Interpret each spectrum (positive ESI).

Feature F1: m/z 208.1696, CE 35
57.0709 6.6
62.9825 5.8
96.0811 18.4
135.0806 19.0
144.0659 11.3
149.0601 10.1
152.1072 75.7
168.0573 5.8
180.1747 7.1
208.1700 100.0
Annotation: Composition C13H22NO+; not identified further. Confidence 0.98. tR 396 s.
Structure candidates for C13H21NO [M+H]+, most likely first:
  4-[2-(tert-butylamino)ethyl]-2-methylphenol, Cc1cc(CCNC(C)(C)C)ccc1O, p=0.10
  4-[3-(tert-butylamino)propyl]phenol, CC(C)(C)NCCCc1ccc(O)cc1, p=0.06
  not listed, p=0.84
Peak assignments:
  57.0709: C4H9+
  96.0811: C6H10N+
  135.0806: C9H11O+
  152.1072: C9H14NO+
  180.1747: C12H22N+
  208.1700: C13H22NO+ precursor

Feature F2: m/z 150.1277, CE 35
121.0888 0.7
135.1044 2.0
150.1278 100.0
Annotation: Composition C10H16N+; not identified further. Confidence 1.00. tR 397 s.
Peak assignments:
  121.0888: C8H11N+•
  135.1044: C9H13N+•
  150.1278: C10H16N+ precursor

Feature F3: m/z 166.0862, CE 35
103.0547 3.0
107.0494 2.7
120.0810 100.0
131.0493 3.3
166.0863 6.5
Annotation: Level 2: Phenylalanine | C9H11NO2 | [M+H]+ | NC(Cc1ccccc1)C(=O)O. tR 398 s.
Peak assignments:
  103.0547: C8H7+
  107.0494: C7H7O+
  120.0810: C8H10N+
  131.0493: C9H7O+
  166.0863: C9H12NO2+ precursor

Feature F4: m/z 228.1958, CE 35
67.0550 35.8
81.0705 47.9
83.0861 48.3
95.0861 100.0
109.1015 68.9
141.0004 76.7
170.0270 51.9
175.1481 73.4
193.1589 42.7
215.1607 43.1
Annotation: Composition C13H26NO2+; not identified further. Confidence 1.00. tR 400 s.
Peak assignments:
  67.0550: C5H7+
  81.0705: C6H9+
  83.0861: C6H11+
  95.0861: C7H11+
  109.1015: C8H13+
  175.1481: C13H19+
  193.1589: C13H21O+

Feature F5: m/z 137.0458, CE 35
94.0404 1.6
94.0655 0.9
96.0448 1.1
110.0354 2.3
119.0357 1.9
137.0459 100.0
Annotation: Ion C5H5N4O+, likely [M+H]+ of C5H4N4O; structure open. Confidence 0.96. tR 401 s.
Structure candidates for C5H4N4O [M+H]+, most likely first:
  Hypoxanthine, Oc1ncnc2nc[nH]c12, p=0.41
  Allopurinol, Oc1ncnc2n[nH]cc12, p=0.09
  not listed, p=0.50
Peak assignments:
  94.0404: C4H4N3+
  110.0354: C4H4N3O+
  119.0357: C5H3N4+
  137.0459: C5H5N4O+ precursor

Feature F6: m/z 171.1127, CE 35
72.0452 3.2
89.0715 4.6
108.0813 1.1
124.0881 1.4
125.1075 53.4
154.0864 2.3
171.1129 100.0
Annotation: Ion C8H15N2O2+, likely [M+H]+ of C8H14N2O2; structure open. Class: Carboxylic acids and derivatives. Confidence 0.85. tR 401 s.
Peak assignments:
  72.0452: C3H6NO+
  89.0715: C3H9N2O+
  125.1075: C7H13N2+
  154.0864: C8H12NO2+
  171.1129: C8H15N2O2+ precursor

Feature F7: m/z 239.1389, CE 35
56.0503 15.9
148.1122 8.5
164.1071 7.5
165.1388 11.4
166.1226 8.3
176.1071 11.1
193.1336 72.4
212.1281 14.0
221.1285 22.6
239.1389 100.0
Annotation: Composition C12H19N2O3+; not identified further. Confidence 0.98. tR 401 s.
Peak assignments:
  56.0503: C3H6N+
  148.1122: C10H14N+
  164.1071: C10H14NO+
  165.1388: C10H17N2+
  166.1226: C10H16NO+
  176.1071: C11H14NO+
  193.1336: C11H17N2O+
  212.1281: C11H18NO3+
  221.1285: C12H17N2O2+
  239.1389: C12H19N2O3+ precursor

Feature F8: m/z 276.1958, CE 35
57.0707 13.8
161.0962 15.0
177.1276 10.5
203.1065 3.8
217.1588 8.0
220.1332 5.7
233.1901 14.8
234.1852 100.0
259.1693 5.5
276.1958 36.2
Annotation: Composition C17H26NO2+; not identified further. Confidence 0.93. tR 403 s.
Structure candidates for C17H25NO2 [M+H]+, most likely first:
  CC(C)(C)c1cc(C2CC(=O)N2)cc(C(C)(C)C)c1O (in silico), p=0.10
  3-(3,5-ditert-butyl-2-hydroxyphenyl)prop-2-enamide, CC(C)(C)c1cc(C=CC(N)=O)c(O)c(C(C)(C)C)c1, p=0.03
  not listed, p=0.87
Peak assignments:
  57.0707: C4H9+
  161.0962: C11H13O+
  177.1276: C12H17O+
  217.1588: C15H21O+
  220.1332: C13H18NO2+
  233.1901: C16H25O+
  234.1852: C15H24NO+
  259.1693: C17H23O2+
  276.1958: C17H26NO2+ precursor

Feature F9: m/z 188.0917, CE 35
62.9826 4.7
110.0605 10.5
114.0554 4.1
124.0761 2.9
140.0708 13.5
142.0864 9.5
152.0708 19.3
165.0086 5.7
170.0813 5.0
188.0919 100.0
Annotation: Ion C8H14NO4+, likely [M+H]+ of C8H13NO4; structure open. Confidence 0.82. tR 404 s.
Structure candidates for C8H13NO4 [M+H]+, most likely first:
  COC1=C(N)CC(O)(CO)CC1=O, p=0.48
  not listed, p=0.52
Peak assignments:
  110.0605: C6H8NO+
  114.0554: C5H8NO2+
  124.0761: C7H10NO+
  140.0708: C7H10NO2+
  142.0864: C7H12NO2+
  152.0708: C8H10NO2+
  170.0813: C8H12NO3+
  188.0919: C8H14NO4+ precursor

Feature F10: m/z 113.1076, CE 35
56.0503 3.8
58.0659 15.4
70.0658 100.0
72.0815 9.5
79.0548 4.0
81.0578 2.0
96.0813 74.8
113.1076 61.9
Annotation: Ion C6H13N2+, likely [M+H]+ of C6H12N2; structure open. Confidence 0.96. tR 405 s.
Peak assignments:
  58.0659: C3H8N+
  70.0658: C4H8N+
  72.0815: C4H10N+
  96.0813: C6H10N+
  113.1076: C6H13N2+ precursor

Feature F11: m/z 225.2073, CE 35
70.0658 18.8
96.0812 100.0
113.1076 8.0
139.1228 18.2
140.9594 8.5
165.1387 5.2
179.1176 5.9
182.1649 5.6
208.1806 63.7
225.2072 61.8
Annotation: Ion C12H25N4+, likely [M+H]+ of C12H24N4; structure open. Confidence 0.91. tR 406 s.
Structure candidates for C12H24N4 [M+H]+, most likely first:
  CC1CC2NC(C)NC3NC(C)CC(N1)C23, p=0.14
  5,12-dimethyl-1,4,8,11-tetrazacyclotetradeca-4,11-diene, CC1=NCCNCCC(C)=NCCNCC1, p=0.10
  CC1CC2NC(C)CC3NC(C)CC(N1)N32, p=0.04
  not listed, p=0.72
Peak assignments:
  70.0658: C4H8N+
  96.0812: C6H10N+
  113.1076: C6H13N2+
  139.1228: C8H15N2+
  165.1387: C10H17N2+
  182.1649: C10H20N3+
  208.1806: C12H22N3+
  225.2072: C12H25N4+ precursor

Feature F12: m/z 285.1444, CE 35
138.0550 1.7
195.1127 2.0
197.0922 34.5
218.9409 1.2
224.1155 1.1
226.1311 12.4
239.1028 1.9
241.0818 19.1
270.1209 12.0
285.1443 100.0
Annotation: Neutral formula C13H20N2O5 ([M+H]+); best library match Palythene, SMILES C(C)=CNC1=C(OC)C(=NCC(=O)O)CC(O)(CO)C1. The isomer CCC=NC1=C(OC)C(=NCC(=O)O)CC(O)(CO)C1 fits about as well. tR 406 s.
Peak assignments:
  138.0550: C7H8NO2+
  195.1127: C10H15N2O2+
  197.0922: C9H13N2O3+
  226.1311: C11H18N2O3+•
  239.1028: C11H15N2O4+
  241.0818: C10H13N2O5+
  270.1209: C12H18N2O5+•
  285.1443: C13H21N2O5+ precursor

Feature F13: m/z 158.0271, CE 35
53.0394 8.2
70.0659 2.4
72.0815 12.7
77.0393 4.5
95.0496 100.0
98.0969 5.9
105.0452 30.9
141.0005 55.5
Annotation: [M+H]+, C6H7NO2S, N=S(=O)(O)c1ccccc1, Benzenesulfonamide [level 2]. tR 407 s.
Peak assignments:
  53.0394: C4H5+
  77.0393: C6H5+ phenyl
  95.0496: C6H7O+
  141.0005: C6H5O2S+

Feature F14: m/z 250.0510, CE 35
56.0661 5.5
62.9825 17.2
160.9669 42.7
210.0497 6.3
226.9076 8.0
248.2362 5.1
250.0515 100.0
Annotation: Composition C7H17KNO4S+; not identified further. This ion alone may not settle the call. Confidence 0.98. tR 408 s.
Peak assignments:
  160.9669: C3H6KO3S+
  250.0515: C7H17KNO4S+ precursor

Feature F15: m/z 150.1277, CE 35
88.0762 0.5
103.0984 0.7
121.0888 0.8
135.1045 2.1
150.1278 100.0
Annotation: Composition C10H16N+; not identified further. Confidence 0.98. tR 408 s.
Peak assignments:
  121.0888: C8H11N+•
  135.1045: C9H13N+•
  150.1278: C10H16N+ precursor

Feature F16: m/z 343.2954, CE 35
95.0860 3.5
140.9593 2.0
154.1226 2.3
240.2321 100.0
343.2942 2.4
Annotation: Composition C19H39N2O3+; not identified further. Confidence 1.00. tR 409 s.
Peak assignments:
  240.2321: C15H30NO+
  343.2942: C19H39N2O3+ precursor

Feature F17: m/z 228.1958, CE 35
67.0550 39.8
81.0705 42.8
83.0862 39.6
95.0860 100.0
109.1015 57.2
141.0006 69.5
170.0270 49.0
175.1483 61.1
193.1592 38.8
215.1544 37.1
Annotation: Composition C13H26NO2+; not identified further. Confidence 1.00. tR 411 s.
Peak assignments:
  67.0550: C5H7+
  81.0705: C6H9+
  83.0862: C6H11+
  95.0860: C7H11+
  109.1015: C8H13+
  175.1483: C13H19+
  193.1592: C13H21O+

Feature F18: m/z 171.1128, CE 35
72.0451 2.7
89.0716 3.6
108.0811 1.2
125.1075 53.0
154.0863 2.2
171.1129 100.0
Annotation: Ion C8H15N2O2+, likely [M+H]+ of C8H14N2O2; structure open. Confidence 0.85. tR 413 s.
Peak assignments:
  72.0451: C3H6NO+
  89.0716: C3H9N2O+
  125.1075: C7H13N2+
  154.0863: C8H12NO2+
  171.1129: C8H15N2O2+ precursor

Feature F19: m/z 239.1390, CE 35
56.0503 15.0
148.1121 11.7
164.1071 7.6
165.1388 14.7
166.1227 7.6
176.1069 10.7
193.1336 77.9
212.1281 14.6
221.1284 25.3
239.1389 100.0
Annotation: Composition C12H19N2O3+; not identified further. Class: Carboxylic acids and derivatives. Confidence 0.98. tR 413 s.
Structure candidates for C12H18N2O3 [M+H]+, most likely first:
  O=C(O)C1C2CNCC(C2)C2CCCC(=O)N21, p=0.04
  2-amino-6-(2-formyl-5-methylpyrrol-1-yl)hexanoic acid, Cc1ccc(C=O)n1CCCCC(N)C(=O)O (in silico), p=0.04
  O=C(O)C1CC2(CN1)CC1(CCCC1)NC2=O, p=0.03
  not listed, p=0.89
Peak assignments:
  56.0503: C3H6N+
  148.1121: C10H14N+
  164.1071: C10H14NO+
  165.1388: C10H17N2+
  166.1227: C10H16NO+
  176.1069: C11H14NO+
  193.1336: C11H17N2O+
  212.1281: C11H18NO3+
  221.1284: C12H17N2O2+
  239.1389: C12H19N2O3+ precursor

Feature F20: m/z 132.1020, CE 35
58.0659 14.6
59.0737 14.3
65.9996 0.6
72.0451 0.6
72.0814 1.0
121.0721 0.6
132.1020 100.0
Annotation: Composition C6H14NO2+; not identified further. Confidence 1.00. tR 413 s.
Structure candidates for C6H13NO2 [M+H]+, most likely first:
  Alanine betaine, CC(C(=O)[O-])[N+](C)(C)C, p=0.27
  not listed, p=0.73
Peak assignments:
  58.0659: C3H8N+
  72.0451: C3H6NO+
  72.0814: C4H10N+
  132.1020: C6H14NO2+ precursor

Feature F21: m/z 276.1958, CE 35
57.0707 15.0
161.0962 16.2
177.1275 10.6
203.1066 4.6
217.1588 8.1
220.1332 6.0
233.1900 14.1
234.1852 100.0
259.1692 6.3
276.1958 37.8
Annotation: Composition C17H26NO2+; not identified further. Confidence 0.93. tR 415 s.
Structure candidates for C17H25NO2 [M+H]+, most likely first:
  CC(C)(C)c1cc(C2CC(=O)N2)cc(C(C)(C)C)c1O (in silico), p=0.10
  3-(3,5-ditert-butyl-2-hydroxyphenyl)prop-2-enamide, CC(C)(C)c1cc(C=CC(N)=O)c(O)c(C(C)(C)C)c1, p=0.03
  not listed, p=0.87
Peak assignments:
  57.0707: C4H9+
  161.0962: C11H13O+
  177.1275: C12H17O+
  203.1066: C13H15O2+
  217.1588: C15H21O+
  220.1332: C13H18NO2+
  233.1900: C16H25O+
  234.1852: C15H24NO+
  259.1692: C17H23O2+
  276.1958: C17H26NO2+ precursor

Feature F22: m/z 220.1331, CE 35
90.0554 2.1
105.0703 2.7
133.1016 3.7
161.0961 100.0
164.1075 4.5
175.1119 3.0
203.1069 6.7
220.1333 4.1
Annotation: Composition C13H18NO2+; not identified further. Confidence 0.98. tR 416 s.
Peak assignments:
  161.0961: C11H13O+
  164.1075: C10H14NO+
  203.1069: C13H15O2+
  220.1333: C13H18NO2+ precursor

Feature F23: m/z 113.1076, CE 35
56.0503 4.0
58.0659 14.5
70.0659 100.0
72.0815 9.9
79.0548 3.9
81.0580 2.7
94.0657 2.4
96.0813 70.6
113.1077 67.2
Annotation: Ion C6H13N2+, likely [M+H]+ of C6H12N2; structure open. Confidence 0.96. tR 417 s.
Peak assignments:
  56.0503: C3H6N+
  58.0659: C3H8N+
  70.0659: C4H8N+
  72.0815: C4H10N+
  96.0813: C6H10N+
  113.1077: C6H13N2+ precursor

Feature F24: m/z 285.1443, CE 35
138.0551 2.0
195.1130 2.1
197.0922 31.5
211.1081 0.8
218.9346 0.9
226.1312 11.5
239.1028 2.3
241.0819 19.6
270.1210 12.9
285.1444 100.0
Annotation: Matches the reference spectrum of Palythene. Formula C13H20N2O5, ion [M+H]+, structure CC=CNC1=C(OC)C(=NCC(=O)O)CC(O)(CO)C1. The isomer CCC=NC1=C(OC)C(=NCC(=O)O)CC(O)(CO)C1 fits about as well. tR 417 s.
Peak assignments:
  138.0551: C7H8NO2+
  195.1130: C10H15N2O2+
  197.0922: C9H13N2O3+
  226.1312: C11H18N2O3+•
  239.1028: C11H15N2O4+
  241.0819: C10H13N2O5+
  270.1210: C12H18N2O5+•
  285.1444: C13H21N2O5+ precursor

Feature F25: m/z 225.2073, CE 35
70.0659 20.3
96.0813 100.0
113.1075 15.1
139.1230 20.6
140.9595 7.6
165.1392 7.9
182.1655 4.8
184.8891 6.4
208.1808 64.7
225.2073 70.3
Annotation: Ion C12H25N4+, likely [M+H]+ of C12H24N4; structure open. Confidence 0.91. tR 418 s.
Structure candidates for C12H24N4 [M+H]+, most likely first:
  CC1CC2NC(C)NC3NC(C)CC(N1)C23, p=0.14
  5,12-dimethyl-1,4,8,11-tetrazacyclotetradeca-4,11-diene, CC1=NCCNCCC(C)=NCCNCC1, p=0.10
  CC1CC2NC(C)CC3NC(C)CC(N1)N32, p=0.04
  not listed, p=0.72
Peak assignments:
  70.0659: C4H8N+
  96.0813: C6H10N+
  113.1075: C6H13N2+
  139.1230: C8H15N2+
  165.1392: C10H17N2+
  182.1655: C10H20N3+
  208.1808: C12H22N3+
  225.2073: C12H25N4+ precursor

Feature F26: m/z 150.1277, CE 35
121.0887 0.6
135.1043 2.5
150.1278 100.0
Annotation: Composition C10H16N+; not identified further. Confidence 1.00. tR 420 s.
Peak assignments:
  121.0887: C8H11N+•
  135.1043: C9H13N+•
  150.1278: C10H16N+ precursor

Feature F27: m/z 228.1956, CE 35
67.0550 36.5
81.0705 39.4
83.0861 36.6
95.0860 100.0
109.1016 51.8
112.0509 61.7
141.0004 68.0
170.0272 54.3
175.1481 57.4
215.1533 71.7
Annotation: Composition C13H26NO2+; not identified further. Confidence 1.00. tR 423 s.
Peak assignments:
  67.0550: C5H7+
  81.0705: C6H9+
  83.0861: C6H11+
  95.0860: C7H11+
  109.1016: C8H13+
  175.1481: C13H19+

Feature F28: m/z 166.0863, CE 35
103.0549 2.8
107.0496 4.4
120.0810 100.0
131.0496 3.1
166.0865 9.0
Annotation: Phenylalanine, NC(Cc1ccccc1)C(=O)O; C9H11NO2, [M+H]+. No standard was run. Confidence 0.93. tR 423 s.
Structure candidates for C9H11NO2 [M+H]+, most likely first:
  Phenylalanine, NC(Cc1ccccc1)C(=O)O, p=0.93
  not listed, p=0.07
Peak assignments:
  107.0496: C7H7O+
  120.0810: C8H10N+ phenylalanine immonium
  166.0865: C9H12NO2+ precursor

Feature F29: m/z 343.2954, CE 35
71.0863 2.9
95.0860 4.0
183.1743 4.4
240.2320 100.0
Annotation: Composition C19H39N2O3+; not identified further. Confidence 1.00. tR 424 s.
Peak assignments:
  95.0860: C7H11+
  183.1743: C12H23O+
  240.2320: C15H30NO+

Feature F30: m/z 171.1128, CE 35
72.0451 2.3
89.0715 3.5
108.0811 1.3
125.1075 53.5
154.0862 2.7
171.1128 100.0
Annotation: Composition C8H15N2O2+; not identified further. Confidence 0.99. tR 424 s.
Peak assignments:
  72.0451: C3H6NO+
  89.0715: C3H9N2O+
  125.1075: C7H13N2+
  154.0862: C8H12NO2+
  171.1128: C8H15N2O2+ precursor

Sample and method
Instrument: Q Exactive
Run details: time: 24 hours; setting: Puget Sound seawater, 8 m depth, summer; material: marine particulate matter on filter; method: HILIC positive mode DDA; dose: 90 nM; treatment: 13C7,15N-labelled homarine; latitude and longitude as deposited: 48.15 N, 123.01 W
Dataset: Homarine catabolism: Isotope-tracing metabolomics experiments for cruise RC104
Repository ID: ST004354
